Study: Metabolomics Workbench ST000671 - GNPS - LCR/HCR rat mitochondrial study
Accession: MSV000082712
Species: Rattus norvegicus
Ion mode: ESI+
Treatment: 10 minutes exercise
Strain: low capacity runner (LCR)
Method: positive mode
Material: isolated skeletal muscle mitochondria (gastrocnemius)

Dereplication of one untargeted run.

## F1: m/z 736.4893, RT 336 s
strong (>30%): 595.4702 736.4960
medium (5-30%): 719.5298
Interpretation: PE 36:6, C41H70NO8P, [M+H]+; phosphatidylethanolamine by its class-specific fragments.

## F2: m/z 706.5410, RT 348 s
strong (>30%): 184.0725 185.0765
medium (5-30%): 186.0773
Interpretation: phosphatidylcholine; PC 30:0; C38H76NO8P; [M+H]+.
Annotated peaks: 184.0725 = C5H15NO4P+

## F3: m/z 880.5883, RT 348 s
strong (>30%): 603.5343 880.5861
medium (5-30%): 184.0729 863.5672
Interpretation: Level 3: PI 36:2 | C45H83O13P | [M+NH4]+.
Annotated peaks: 603.5343 = C39H71O4+; 863.5672 = C45H84O13P+ (NH3 lost); 880.5861 = C45H87NO13P+ (precursor)

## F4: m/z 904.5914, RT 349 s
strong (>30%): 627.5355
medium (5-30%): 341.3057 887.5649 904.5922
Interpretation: C47H87NO13P+; most likely C47H83O13P as [M+NH4]+. No structure assigned. Class: Glycerophospholipids.
Annotated peaks: 341.3057 = C21H41O3+; 627.5355 = C41H71O4+; 887.5649 = C47H84O13P+ (NH3 lost); 904.5922 = C47H87NO13P+ (precursor)

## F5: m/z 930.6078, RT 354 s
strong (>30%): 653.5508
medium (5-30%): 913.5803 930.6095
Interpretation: C49H89NO13P+; most likely C49H85O13P as [M+NH4]+. No structure assigned. Class: Glycerophospholipids.
Annotated peaks: 913.5803 = C49H86O13P+ (NH3 lost); 930.6095 = C49H89NO13P+ (precursor)

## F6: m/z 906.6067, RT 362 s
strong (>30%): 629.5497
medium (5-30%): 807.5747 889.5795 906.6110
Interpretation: PI 38:3, C47H85O13P, [M+NH4]+; phosphatidylinositol by its class-specific fragments.
Annotated peaks: 629.5497 = C41H73O4+; 807.5747 = C43H84O11P+ (C4H5NO2 lost); 889.5795 = C47H86O13P+ (NH3 lost); 906.6110 = C47H89NO13P+ (precursor)

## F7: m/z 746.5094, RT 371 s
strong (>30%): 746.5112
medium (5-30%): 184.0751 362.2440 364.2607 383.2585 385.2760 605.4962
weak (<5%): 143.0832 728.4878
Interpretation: The ion is best explained as C43H73NO7P+.
Annotated peaks: 184.0751 = C12H10NO+; 362.2440 = C18H37NO4P+; 364.2607 = C18H39NO4P+; 383.2585 = C25H35O3+; 605.4962 = C41H65O3+ (C2H8NO4P lost); 746.5112 = C43H73NO7P+ (precursor)

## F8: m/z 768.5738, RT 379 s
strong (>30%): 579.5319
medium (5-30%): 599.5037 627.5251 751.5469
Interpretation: [M+NH4]+ of PG 34:0, C40H79O10P (rule-based lipid annotation).
Annotated peaks: 579.5319 = C37H71O4+ (C3H12NO6P lost); 599.5037 = C39H67O4+ (CH16NO6P lost); 751.5469 = C40H80O10P+ (NH3 lost)

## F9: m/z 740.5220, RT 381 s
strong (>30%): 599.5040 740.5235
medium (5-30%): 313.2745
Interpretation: Composition C41H75NO8P+; not identified further. Class: Glycerophospholipids.
Annotated peaks: 313.2745 = C19H37O3+; 599.5040 = C39H67O4+ (C2H8NO4P lost); 740.5235 = C41H75NO8P+ (precursor)

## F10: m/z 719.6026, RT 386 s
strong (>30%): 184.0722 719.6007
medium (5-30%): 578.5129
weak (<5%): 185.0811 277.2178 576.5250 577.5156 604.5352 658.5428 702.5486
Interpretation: Fragments are those of a sphingomyelin. Mass fits SM 35:0;O2, C40H83N2O6P, as [M+H]+.
Annotated peaks: 277.2178 = C18H29O2+; 719.6007 = C40H84N2O6P+ (precursor)

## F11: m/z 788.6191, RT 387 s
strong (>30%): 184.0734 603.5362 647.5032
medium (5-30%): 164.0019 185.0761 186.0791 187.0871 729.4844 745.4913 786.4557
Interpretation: PC 36:1, C44H86NO8P, [M+H]+; phosphatidylcholine by its class-specific fragments. Only the total of carbons and double bonds is known.
Annotated peaks: 184.0734 = C5H15NO4P+; 603.5362 = C39H71O4+ (C5H16NO4P lost); 647.5032 = C36H72O7P+ (C8H15NO lost)

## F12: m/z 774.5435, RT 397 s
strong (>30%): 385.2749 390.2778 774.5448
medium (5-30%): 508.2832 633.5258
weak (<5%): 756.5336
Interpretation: C45H77NO7P+; most likely C45H76NO7P as [M+H]+. No structure assigned. Class: Glycerophospholipids.
Annotated peaks: 385.2749 = C25H37O3+; 508.2832 = C27H43NO6P+; 633.5258 = C43H69O3+ (C2H8NO4P lost); 756.5336 = C45H75NO6P+ (H2O lost); 774.5448 = C45H77NO7P+ (precursor)
